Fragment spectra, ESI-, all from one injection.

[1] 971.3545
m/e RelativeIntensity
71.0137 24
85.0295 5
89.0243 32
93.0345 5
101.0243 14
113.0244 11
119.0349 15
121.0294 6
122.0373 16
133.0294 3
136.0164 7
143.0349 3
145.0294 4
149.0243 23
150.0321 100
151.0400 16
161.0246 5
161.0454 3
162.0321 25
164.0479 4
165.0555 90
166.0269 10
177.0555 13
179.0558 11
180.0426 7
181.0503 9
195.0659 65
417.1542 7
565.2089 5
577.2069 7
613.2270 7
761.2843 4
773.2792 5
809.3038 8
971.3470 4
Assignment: Likely formula C48H60O21 ([M-H]-, ion C48H59O21-). Likely class: Lignan glycosides. Estimated probability 0.95. Energy setting: 27.5.
Possible structures for C48H60O21 [M-H]- (probability): COc1cc(C(O)C(CO)Oc2c(OC)cc(C3OCC4C(c5cc(OC)c(OC(COC6OC(CO)C(O)C(O)C6O)C(O)c6ccc(O)c(OC)c6)c(OC)c5)OCC34)cc2OC)ccc1O (in silico), p=0.10 | COc1cc(C(O)C(CO)Oc2c(OC)cc(C3OCC4C(c5cc(OC)c(OC(CO)C(OC6OC(CO)C(O)C(O)C6O)c6ccc(O)c(OC)c6)c(OC)c5)OCC34)cc2OC)ccc1O (in silico), p=0.03 | other, p=0.87
Annotated peaks: 71.0137 C3H3O2- | 85.0295 C4H5O2- | 89.0243 C3H5O3- | 93.0345 C6H5O- | 101.0243 C4H5O3- | 113.0244 C5H5O3- | 119.0349 C4H7O4- | 121.0294 C7H5O2- | 122.0373 C7H6O2-• | 145.0294 C9H5O2- | 149.0243 C8H5O3- | 150.0321 C8H6O3-• | 151.0400 C8H7O3- | 161.0246 C9H5O3- | 162.0321 C9H6O3-• | 165.0555 C9H9O3- | 177.0555 C10H9O3- | 179.0558 C6H11O6- | 181.0503 C9H9O4- | 195.0659 C10H11O4- | 565.2089 C31H33O10- | 809.3038 C42H49O16- | 971.3470 C48H59O21- (precursor)

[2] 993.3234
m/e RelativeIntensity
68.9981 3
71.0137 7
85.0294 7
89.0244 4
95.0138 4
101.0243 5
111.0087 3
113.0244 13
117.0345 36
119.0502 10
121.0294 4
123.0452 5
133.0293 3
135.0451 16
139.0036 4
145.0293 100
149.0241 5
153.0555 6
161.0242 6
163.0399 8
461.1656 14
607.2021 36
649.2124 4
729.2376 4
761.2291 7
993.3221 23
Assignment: Likely formula C46H58O24 ([M-H]-, ion C46H57O24-). Estimated probability 0.95. Energy setting: 27.5.
Annotated peaks: 71.0137 C3H3O2- | 85.0294 C4H5O2- | 101.0243 C4H5O3- | 113.0244 C5H5O3- | 117.0345 C8H5O- | 119.0502 C8H7O- | 123.0452 C7H7O2- | 135.0451 C8H7O2- | 145.0293 C9H5O2- | 149.0241 C8H5O3- | 153.0555 C8H9O3- | 161.0242 C9H5O3- | 163.0399 C9H7O3- | 761.2291 C36H41O18- | 993.3221 C46H57O24- (precursor)

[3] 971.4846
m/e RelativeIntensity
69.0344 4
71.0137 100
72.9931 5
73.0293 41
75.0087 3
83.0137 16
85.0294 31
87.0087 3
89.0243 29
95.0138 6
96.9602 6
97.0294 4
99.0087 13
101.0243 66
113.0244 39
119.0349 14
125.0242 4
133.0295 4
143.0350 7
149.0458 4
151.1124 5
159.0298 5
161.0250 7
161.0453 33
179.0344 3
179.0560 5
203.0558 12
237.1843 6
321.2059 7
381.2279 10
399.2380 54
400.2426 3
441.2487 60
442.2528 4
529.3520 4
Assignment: Ion formula C48H75O20-; adduct and structure open. Estimated probability 0.93. Energy setting: 27.5.
Annotated peaks: 71.0137 C3H3O2- | 72.9931 C2HO3- | 73.0293 C3H5O2- | 83.0137 C4H3O2- | 85.0294 C4H5O2- | 89.0243 C3H5O3- | 95.0138 C5H3O2- | 99.0087 C4H3O3- | 101.0243 C4H5O3- | 113.0244 C5H5O3- | 119.0349 C4H7O4- | 143.0350 C6H7O4- | 151.1124 C10H15O- | 159.0298 C6H7O5- | 161.0250 C9H5O3- | 161.0453 C6H9O5- | 179.0560 C6H11O6- | 203.0558 C8H11O6- | 381.2279 C21H33O6-

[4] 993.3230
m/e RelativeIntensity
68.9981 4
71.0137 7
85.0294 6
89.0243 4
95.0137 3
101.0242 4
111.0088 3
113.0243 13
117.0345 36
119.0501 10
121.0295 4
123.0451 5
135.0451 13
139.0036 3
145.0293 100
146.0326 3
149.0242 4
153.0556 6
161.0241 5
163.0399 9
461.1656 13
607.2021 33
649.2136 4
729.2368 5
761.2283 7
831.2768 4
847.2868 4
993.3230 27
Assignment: Likely formula C46H58O24 ([M-H]-, ion C46H57O24-). Estimated probability 0.95. Energy setting: 27.5.
Annotated peaks: 71.0137 C3H3O2- | 85.0294 C4H5O2- | 113.0243 C5H5O3- | 117.0345 C8H5O- | 119.0501 C8H7O- | 121.0295 C7H5O2- | 123.0451 C7H7O2- | 135.0451 C8H7O2- | 145.0293 C9H5O2- | 149.0242 C8H5O3- | 153.0556 C8H9O3- | 161.0241 C9H5O3- | 163.0399 C9H7O3- | 649.2136 C31H37O15- | 993.3230 C46H57O24- (precursor)

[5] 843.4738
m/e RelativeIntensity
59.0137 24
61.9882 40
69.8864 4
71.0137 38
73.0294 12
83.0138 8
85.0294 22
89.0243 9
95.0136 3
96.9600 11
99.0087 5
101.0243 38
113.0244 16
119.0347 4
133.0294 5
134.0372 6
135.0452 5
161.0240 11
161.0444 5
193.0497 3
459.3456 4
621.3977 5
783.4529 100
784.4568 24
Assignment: Ion formula C43H71O16-; adduct and structure open. Likely class: Steroids and steroid derivatives. Estimated probability 1.00. Energy setting: 27.5.
Annotated peaks: 59.0137 C2H3O2- | 71.0137 C3H3O2- | 73.0294 C3H5O2- | 83.0138 C4H3O2- | 85.0294 C4H5O2- | 89.0243 C3H5O3- | 99.0087 C4H3O3- | 101.0243 C4H5O3- | 113.0244 C5H5O3- | 133.0294 C8H5O2- | 135.0452 C8H7O2- | 161.0240 C9H5O3- | 783.4529 C41H67O14- loss of C2H4O2

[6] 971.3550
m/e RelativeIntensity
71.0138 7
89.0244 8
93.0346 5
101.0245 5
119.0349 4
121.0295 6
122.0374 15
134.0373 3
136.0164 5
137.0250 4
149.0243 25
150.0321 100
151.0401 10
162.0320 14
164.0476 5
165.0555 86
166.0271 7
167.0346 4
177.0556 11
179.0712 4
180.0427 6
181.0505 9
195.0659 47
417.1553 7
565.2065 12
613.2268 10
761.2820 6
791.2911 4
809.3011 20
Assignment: Likely formula C48H60O21 ([M-H]-, ion C48H59O21-). Likely class: Lignan glycosides. Estimated probability 0.98. Energy setting: 27.5.
Annotated peaks: 71.0138 C3H3O2- | 89.0244 C3H5O3- | 93.0346 C6H5O- | 101.0245 C4H5O3- | 121.0295 C7H5O2- | 122.0374 C7H6O2-• | 149.0243 C8H5O3- | 150.0321 C8H6O3-• | 151.0401 C8H7O3- | 162.0320 C9H6O3-• | 165.0555 C9H9O3- | 177.0556 C10H9O3- | 179.0712 C10H11O3- | 181.0505 C9H9O4- | 195.0659 C10H11O4- | 417.1553 C22H25O8- | 761.2820 C41H45O14-

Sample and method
Organism listed for the study: Osmanthus fragrans
MS platform: Q Exactive
Study: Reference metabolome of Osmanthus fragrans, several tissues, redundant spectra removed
